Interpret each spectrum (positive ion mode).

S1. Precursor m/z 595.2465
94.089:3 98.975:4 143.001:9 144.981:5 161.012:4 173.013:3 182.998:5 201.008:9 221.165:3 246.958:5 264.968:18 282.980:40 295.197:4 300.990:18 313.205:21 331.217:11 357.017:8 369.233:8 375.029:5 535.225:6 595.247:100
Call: Unknown. Elutes at 4.7 min.

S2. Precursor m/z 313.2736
79.054:1 81.070:12[C6H9+] 83.086:12[C6H11+] 85.065:1 85.101:20[C6H13+] 89.060:3 93.070:1 95.086:21[C7H11+] 97.065:1 97.101:7[C7H13+] 99.117:1 103.076:3[C5H11O2+] 107.086:1 109.101:12[C8H13+] 111.117:2[C8H15+] 117.091:1[C6H13O2+ (loss of C13H24O)] 121.101:1 123.117:5 125.097:1 125.132:1 131.106:1 137.133:2[C10H17+ (loss of C9H20O3)] 151.148:1[C11H19+ (loss of C8H18O3)] 165.164:1 187.169:1 221.227:1[C16H29+ (loss of C3H8O3)] 239.237:4[C16H31O+ (loss of C3H6O2)] 248.901:1 257.248:7[C16H33O2+ (loss of C3H4O)] 268.264:1 313.274:100[precursor]
Call: Composition C19H37O3+; not identified further. Likely class: Glycerolipids. Elutes at 4.7 min.

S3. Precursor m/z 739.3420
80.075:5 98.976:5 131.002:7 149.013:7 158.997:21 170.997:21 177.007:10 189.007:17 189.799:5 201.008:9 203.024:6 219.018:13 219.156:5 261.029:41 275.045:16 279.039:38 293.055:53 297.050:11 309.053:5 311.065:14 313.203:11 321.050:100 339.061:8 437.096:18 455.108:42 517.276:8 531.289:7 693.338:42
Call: No confident match or formula. Elutes at 4.7 min.

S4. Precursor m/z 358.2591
81.070:7[C6H9+] 83.086:2 86.097:96[C5H12N+] 93.070:3 95.086:8[C7H11+] 107.086:4[C8H11+] 109.101:4[C8H13+] 121.102:6 130.086:3 132.102:18[C6H14NO2+] 163.148:13[C12H19+ (loss of C7H17NO5)] 181.159:6[C12H21O+ (loss of C7H15NO4)] 199.169:3 208.170:8[C13H22NO+ (loss of C6H14O4)] 226.181:3 244.191:12[C13H26NO3+ (loss of C6H10O2)] 294.243:8[C18H32NO2+ (loss of CH2O2 + H2O)] 312.254:100[C18H34NO3+ (loss of CH2O2)] 340.248:3 358.259:5[precursor]
Call: C19H36NO5+; most likely C19H35NO5 as [M+H]+. No structure assigned. Likely class: Carboxylic acids and derivatives. Elutes at 4.7 min.

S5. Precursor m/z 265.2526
75.087:3 79.054:7[C6H7+ (loss of C12H26O)] 81.070:30[C6H9+ (loss of C12H24O)] 83.086:29[C6H11+ (loss of C12H22O)] 85.101:4[C6H13+ (loss of C12H20O)] 93.070:15[C7H9+ (loss of C11H24O)] 95.086:34[C7H11+ (loss of C11H22O)] 97.065:6[C6H9O+ (loss of C12H24)] 97.101:26[C7H13+ (loss of C11H20O)] 107.086:14[C8H11+ (loss of C10H22O)] 109.101:27[C8H13+ (loss of C10H20O)] 111.081:9[C7H11O+ (loss of C11H22)] 111.117:8[C8H15+ (loss of C10H18O)] 121.101:44 123.117:6 135.117:25[C10H15+ (loss of C8H18O)] 137.133:4[C10H17+ (loss of C8H16O)] 139.111:4[C9H15O+ (loss of C9H18)] 149.133:16[C11H17+ (loss of C7H16O)] 151.148:9[C11H19+ (loss of C7H14O)] 163.149:4[C12H19+ (loss of C6H14O)] 165.164:5[C12H21+ (loss of C6H12O)] 214.244:4 247.242:29[C18H31+ (loss of H2O)] 265.253:100[precursor]
Call: Composition C18H33O+; not identified further. Likely class: Fatty Acyls. Elutes at 4.8 min.

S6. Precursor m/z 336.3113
85.101:17[C6H13+] 89.060:100 91.904:4 107.070:6[C4H11O3+] 112.061:4 133.086:25 151.097:64[C6H15O4+ (loss of C12H27N)] 209.151:3 273.937:3 278.764:3 309.877:3 311.338:3 319.285:25[C18H39O4+ (loss of NH3)] 320.343:3
Call: [M+NH4]+ of C18H38O4: Triethylene Glycol Monododecyl Ether, CCCCCCCCCCCCOCCOCCOCCO, or an isomer much like it. Likely class: Organooxygen compounds. Elutes at 4.8 min.
Candidates for C18H38O4 [M+NH4]+, with the chance of each: 36% Triethylene Glycol Monododecyl Ether, CCCCCCCCCCCCOCCOCCOCCO | 6% 2-[2-[2-(10-methylundecoxy)ethoxy]ethoxy]ethanol, CC(C)CCCCCCCCCOCCOCCOCCO | 5% 2-[2-[2-(3-methylundecoxy)ethoxy]ethoxy]ethanol, CCCCCCCCC(C)CCOCCOCCOCCO | 4% 2-[2-[2-(9-methylundecoxy)ethoxy]ethoxy]ethanol, CCC(C)CCCCCCCCOCCOCCOCCO | 3% 2-[2-[2-(5-methylundecoxy)ethoxy]ethoxy]ethanol, CCCCCCC(C)CCCCOCCOCCOCCO | 46% none of these

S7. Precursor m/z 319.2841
85.101:12[C6H13+] 89.060:100 107.070:6[C4H11O3+] 133.086:17 151.096:30[C6H15O4+ (loss of C12H24)] 193.022:5 253.083:5 259.321:6
Call: Tentative: Triethylene Glycol Monododecyl Ether (C18H38O4, [M+H]+), CCCCCCCCCCCCOCCOCCOCCO, or a close isomer. Chain, branch and double-bond positions are not determined. Co-elutes with S6, which gives this ion as a fragment: possibly formed in the source. Elutes at 4.8 min.

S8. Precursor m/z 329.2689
79.054:19[C6H7+] 81.070:61[C6H9+] 83.086:47[C6H11+] 85.065:4 85.101:7[C6H13+] 93.070:34[C7H9+] 95.086:56[C7H11+] 97.065:24[C6H9O+] 97.101:39[C7H13+] 99.081:6[C6H11O+] 107.086:34[C8H11+] 109.101:30[C8H13+] 111.080:10[C7H11O+] 111.117:16[C8H15+] 115.112:3 121.101:100 123.117:33 125.097:6[C8H13O+] 135.117:88[C10H15+ (loss of C9H22O4)] 137.132:21[C10H17+ (loss of C9H20O4)] 139.112:9[C9H15O+ (loss of C10H22O3)] 149.133:31[C11H17+ (loss of C8H20O4)] 153.128:5[C10H17O+ (loss of C9H20O3)] 163.149:16[C12H19+ (loss of C7H18O4)] 177.164:7[C13H21+ (loss of C6H16O4)] 219.211:82[C16H27+ (loss of C3H10O4)] 237.221:71[C16H29O+ (loss of C3H8O3)] 255.232:7[C16H31O2+ (loss of C3H6O2)] 311.258:67[C19H35O3+ (loss of H2O)]
Call: Composition C19H37O4+; not identified further. Likely class: Glycerolipids. Elutes at 4.9 min.

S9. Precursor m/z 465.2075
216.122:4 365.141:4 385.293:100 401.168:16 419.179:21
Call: Unassigned. Elutes at 4.9 min.

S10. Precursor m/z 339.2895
79.055:7[C6H7+] 81.070:28[C6H9+] 83.049:2[C5H7O+] 83.086:28[C6H11+] 85.101:5[C6H13+] 93.070:10[C7H9+] 95.086:38[C7H11+] 97.065:5[C6H9O+] 97.101:23[C7H13+] 107.086:10[C8H11+] 109.101:19[C8H13+] 111.081:2[C7H11O+] 111.117:8[C8H15+] 121.101:22 123.117:7 125.097:3[C8H13O+] 125.132:4[C9H17+] 135.117:20[C10H15+] 137.133:4[C10H17+] 139.112:3[C9H15O+] 149.132:12[C11H17+ (loss of C10H22O3)] 151.149:3[C11H19+ (loss of C10H20O3)] 163.148:4[C12H19+ (loss of C9H20O3)] 163.867:3 205.194:3[C15H25+ (loss of C6H14O3)] 247.242:14[C18H31+ (loss of C3H8O3)] 265.253:27[C18H33O+ (loss of C3H6O2)] 339.290:100[precursor]
Call: Composition C21H39O3+; not identified further. Likely class: Glycerolipids. Elutes at 4.9 min.

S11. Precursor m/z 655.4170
79.054:6[C6H7+] 81.034:3 81.070:10[C6H9+] 82.065:26[C5H8N+] 83.086:7[C6H11+] 91.054:4[C7H7+] 93.070:5[C7H9+] 93.128:4 95.049:6[C6H7O+] 95.086:4 105.070:7[C8H9+] 109.101:6[C8H13+] 119.086:5[C9H11+] 121.101:5 131.085:4 140.068:7 147.081:4[C10H11O+] 148.113:8[C10H14N+] 149.096:13[C10H13O+] 166.123:7[C10H16NO+] 180.087:100[C6H14NO5+] 180.181:4 249.222:9[C17H29O+] 266.248:5[C17H32NO+] 302.283:6 306.243:13[C19H32NO2+] 314.160:11[C15H24NO6+] 324.252:5[C19H34NO3+] 330.280:13[C22H36NO+] 348.291:5[C22H38NO2+] 414.338:24[C27H44NO2+] 430.330:7 440.315:7 558.286:4 637.408:6[C34H57N2O9+ (loss of H2O)]
Call: Composition C34H59N2O10+; not identified further. Elutes at 4.9 min.

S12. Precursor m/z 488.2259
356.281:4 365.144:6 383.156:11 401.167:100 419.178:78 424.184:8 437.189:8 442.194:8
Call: No confident match or formula. Elutes at 4.9 min.

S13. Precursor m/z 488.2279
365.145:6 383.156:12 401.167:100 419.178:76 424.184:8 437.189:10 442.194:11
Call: No confident match or formula. Elutes at 5.0 min.

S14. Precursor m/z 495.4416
79.055:11[C6H7+] 81.034:20[C5H5O+] 81.070:85[C6H9+] 83.086:24[C6H11+] 85.101:6[C6H13+] 91.054:11[C7H7+] 93.070:15[C7H9+] 95.049:7[C6H7O+] 95.086:100[C7H11+] 97.101:31[C7H13+] 105.070:14[C8H9+] 107.086:11[C8H11+] 109.101:60[C8H13+] 111.117:11[C8H15+] 119.085:18[C9H11+] 121.101:21 123.080:7[C8H11O+] 123.117:28 131.086:17[C10H11+] 133.101:13[C10H13+] 135.117:20[C10H15+] 137.133:8[C10H17+] 145.102:10[C11H13+] 147.117:7[C11H15+] 151.149:8[C11H19+] 161.133:8[C12H17+] 165.165:9[C12H21+] 171.118:7 173.132:6[C13H17+] 187.149:8[C14H19+] 287.238:8 301.253:10 305.246:7 423.400:16[C31H51+ (loss of H8O4)] 441.409:78[C31H53O+ (loss of 3 H2O)] 459.420:18[C31H55O2+ (loss of 2 H2O)]
Call: Composition C31H59O4+; not identified further. Likely class: Fatty Acyls. Elutes at 5.1 min.

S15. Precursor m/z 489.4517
79.054:6[C6H7+] 81.070:75[C6H9+] 83.086:27[C6H11+] 85.065:3 85.101:3 93.070:10[C7H9+] 95.086:100[C7H11+] 97.101:31[C7H13+] 105.070:3 107.086:9[C8H11+] 109.101:63[C8H13+] 111.117:15[C8H15+] 119.086:3 121.101:26 123.117:35 125.132:6[C9H17+] 133.101:3 135.117:24[C10H15+] 137.133:15[C10H17+] 149.133:9[C11H17+] 151.148:10[C11H19+] 163.148:6[C12H19+] 165.164:8[C12H21+] 177.164:4 179.180:5[C13H23+] 183.175:2 233.228:2 263.239:3 277.253:2 303.305:2 399.400:12[C29H51+ (loss of H10O5)] 402.172:2 417.409:22[C29H53O+ (loss of H8O4)] 435.420:14[C29H55O2+ (loss of 3 H2O)] 447.349:3 453.432:8[C29H57O3+ (loss of 2 H2O)]
Call: C29H61O5+; most likely C29H60O5 as [M+H]+. No structure assigned. Likely class: Fatty Acyls. Elutes at 5.1 min.

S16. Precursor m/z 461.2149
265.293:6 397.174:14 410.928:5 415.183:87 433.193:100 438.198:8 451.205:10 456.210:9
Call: Unassigned. Elutes at 5.2 min.

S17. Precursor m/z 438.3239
81.070:8[C6H9+] 93.070:4[C7H9+] 95.086:7[C7H11+] 107.085:4[C8H11+] 109.101:7[C8H13+] 121.101:4 123.117:4 135.117:3 137.132:2 149.133:5[C11H17+] 163.149:2 166.073:92[C6H8N5O+] 167.057:2 178.072:35[C7H8N5O+] 438.323:100[precursor]
Call: C26H40N5O+; most likely C26H39N5O as [M+H]+. No structure assigned. Likely class: Prenol lipids. Elutes at 5.2 min.
Candidates for C26H39N5O [M+H]+, with the chance of each: 10% C=C1CCC2C(C)(C)CCCC2(C)C1CCC(C)=CCn1c(=O)n(C)c2ncnc(N)c21 | 9% CC(=CCn1c(=O)n(C)c2ncnc(N)c21)CCC1(C)C(C)CCC2(C)C(C)=CCCC21 | 4% C=C1CCC2C(C)(C)CCCC2(C)C1CCC(C)=CCn1c[n+](C)c2ncnc(N[O-])c21 | 77% none of these

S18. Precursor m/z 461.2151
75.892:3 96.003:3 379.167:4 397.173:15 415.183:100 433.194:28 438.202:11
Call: Not annotated. Elutes at 5.2 min.

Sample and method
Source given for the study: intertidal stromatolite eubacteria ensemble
Mass spectrometer: Q Exactive
Preparation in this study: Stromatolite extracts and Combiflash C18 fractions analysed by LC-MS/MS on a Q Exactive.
Sample: setting: intertidal pool
Data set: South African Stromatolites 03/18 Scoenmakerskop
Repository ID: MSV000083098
